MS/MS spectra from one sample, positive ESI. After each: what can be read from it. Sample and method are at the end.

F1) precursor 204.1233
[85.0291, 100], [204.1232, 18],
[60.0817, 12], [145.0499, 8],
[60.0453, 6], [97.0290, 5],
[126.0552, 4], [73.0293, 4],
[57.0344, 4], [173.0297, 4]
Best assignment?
Ion formula C9H18NO4+; adduct and structure open. Likely class: Carboxylic acids and derivatives. Confidence 1.00. Collision energy 27.5.
Assigned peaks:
  204.1232 = C9H18NO4+ precursor
  145.0499 = C6H9O4+
  126.0552 = C6H8NO2+
  97.0290 = C5H5O2+
  85.0291 = C4H5O2+
  73.0293 = C3H5O2+
  60.0817 = C3H10N+
  60.0453 = C2H6NO+

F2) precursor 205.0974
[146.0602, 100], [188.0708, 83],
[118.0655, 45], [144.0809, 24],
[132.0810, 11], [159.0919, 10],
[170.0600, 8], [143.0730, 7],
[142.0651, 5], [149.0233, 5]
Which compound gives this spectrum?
Tryptophan, C11H12N2O2, [M+H]+, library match (level 2). SMILES NC(Cc1c[nH]c2ccccc12)C(=O)O. Collision energy 27.5.
Assigned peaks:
  188.0708 = C11H10NO2+
  170.0600 = C11H8NO+
  159.0919 = C10H11N2+ tryptophan immonium
  146.0602 = C9H8NO+
  144.0809 = C10H10N+
  142.0651 = C10H8N+
  132.0810 = C9H10N+
  118.0655 = C8H8N+

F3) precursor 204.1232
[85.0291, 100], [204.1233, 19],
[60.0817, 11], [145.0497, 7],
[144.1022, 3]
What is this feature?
Ion formula C9H18NO4+; adduct and structure open. Likely class: Carboxylic acids and derivatives. Confidence 1.00. Collision energy 27.5.
Assigned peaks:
  204.1233 = C9H18NO4+ precursor
  145.0497 = C6H9O4+
  85.0291 = C4H5O2+
  60.0817 = C3H10N+

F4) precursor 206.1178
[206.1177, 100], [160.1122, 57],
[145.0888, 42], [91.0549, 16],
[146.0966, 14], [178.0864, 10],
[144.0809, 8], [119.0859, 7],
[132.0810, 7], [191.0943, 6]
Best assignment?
Likely formula C12H15NO2 ([M+H]+, ion C12H16NO2+). Confidence 0.85. Collision energy 27.5.
Assigned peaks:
  206.1177 = C12H16NO2+ precursor
  191.0943 = C11H13NO2+•
  178.0864 = C10H12NO2+
  160.1122 = C11H14N+
  146.0966 = C10H12N+
  145.0888 = C10H11N+•
  144.0809 = C10H10N+
  132.0810 = C9H10N+
  119.0859 = C9H11+
  91.0549 = C7H7+

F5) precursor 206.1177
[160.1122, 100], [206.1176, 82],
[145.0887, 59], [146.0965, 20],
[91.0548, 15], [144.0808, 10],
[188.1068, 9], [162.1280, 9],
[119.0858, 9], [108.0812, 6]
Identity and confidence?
Likely formula C12H15NO2 ([M+H]+, ion C12H16NO2+). Confidence 0.85. Collision energy 27.5.
Assigned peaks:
  206.1176 = C12H16NO2+ precursor
  188.1068 = C12H14NO+
  162.1280 = C11H16N+
  160.1122 = C11H14N+
  146.0965 = C10H12N+
  145.0887 = C10H11N+•
  144.0808 = C10H10N+
  119.0858 = C9H11+
  108.0812 = C7H10N+
  91.0548 = C7H7+

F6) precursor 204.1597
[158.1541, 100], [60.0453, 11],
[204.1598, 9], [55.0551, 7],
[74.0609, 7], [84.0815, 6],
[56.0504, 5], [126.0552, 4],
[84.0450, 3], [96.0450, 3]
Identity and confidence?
Likely formula C10H21NO3 ([M+H]+, ion C10H22NO3+). Likely class: Carboxylic acids and derivatives. Confidence 1.00. Collision energy 27.5.
Ranked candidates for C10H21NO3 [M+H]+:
  2-(2-hydroxyethylamino)octanoic acid, CCCCCCC(NCCO)C(=O)O 0.29
  2-(heptylamino)-3-hydroxypropanoic acid, CCCCCCCNC(CO)C(=O)O 0.03
  none of these 0.68
Assigned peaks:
  204.1598 = C10H22NO3+ precursor
  158.1541 = C9H20NO+
  84.0815 = C5H10N+
  74.0609 = C3H8NO+
  60.0453 = C2H6NO+
  56.0504 = C3H6N+
  55.0551 = C4H7+

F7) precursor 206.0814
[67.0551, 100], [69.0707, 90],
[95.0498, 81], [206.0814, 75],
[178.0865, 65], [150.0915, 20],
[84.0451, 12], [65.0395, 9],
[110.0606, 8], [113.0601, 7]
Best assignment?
Ion formula C11H12NO3+; adduct and structure open. Confidence 0.98. Collision energy 27.5.
Assigned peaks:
  206.0814 = C11H12NO3+ precursor
  178.0865 = C10H12NO2+
  150.0915 = C9H12NO+
  113.0601 = C6H9O2+
  110.0606 = C6H8NO+
  95.0498 = C6H7O+
  84.0451 = C4H6NO+
  69.0707 = C5H9+
  67.0551 = C5H7+
  65.0395 = C5H5+

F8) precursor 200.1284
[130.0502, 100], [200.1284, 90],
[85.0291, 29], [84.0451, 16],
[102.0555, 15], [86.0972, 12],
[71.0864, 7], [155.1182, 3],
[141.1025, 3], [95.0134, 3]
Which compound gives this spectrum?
Ion formula C10H18NO3+; adduct and structure open. Confidence 0.98. Collision energy 27.5.
Assigned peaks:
  200.1284 = C10H18NO3+ precursor
  130.0502 = C5H8NO3+
  102.0555 = C4H8NO2+
  86.0972 = C5H12N+
  85.0291 = C4H5O2+
  84.0451 = C4H6NO+
  71.0864 = C5H11+

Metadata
Organism listed for the study: Allium macrostemon
MS platform: Q Exactive
Title: Reference metabolome of Allium macrostemon, several tissues, redundant spectra removed
